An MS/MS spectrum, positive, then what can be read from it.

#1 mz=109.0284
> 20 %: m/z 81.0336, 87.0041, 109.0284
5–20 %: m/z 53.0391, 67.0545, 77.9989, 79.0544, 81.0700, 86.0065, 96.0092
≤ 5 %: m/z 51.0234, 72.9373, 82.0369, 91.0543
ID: Composition C6H5O2+; not identified further. May be an in-source fragment. Eluted at 1.5 min.
Peak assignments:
  m/z 109.0284 C6H5O2+ precursor
  m/z 81.0336 C5H5O+
  m/z 53.0391 C4H5+

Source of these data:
Source given for the study: environmental samples
MS platform: Q Exactive
Study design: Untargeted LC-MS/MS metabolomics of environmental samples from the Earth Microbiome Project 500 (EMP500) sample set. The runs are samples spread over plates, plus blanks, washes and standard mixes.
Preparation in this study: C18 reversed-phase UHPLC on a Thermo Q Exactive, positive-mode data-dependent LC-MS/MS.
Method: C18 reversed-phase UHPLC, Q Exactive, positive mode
Study: EMP 500 Metabolomics
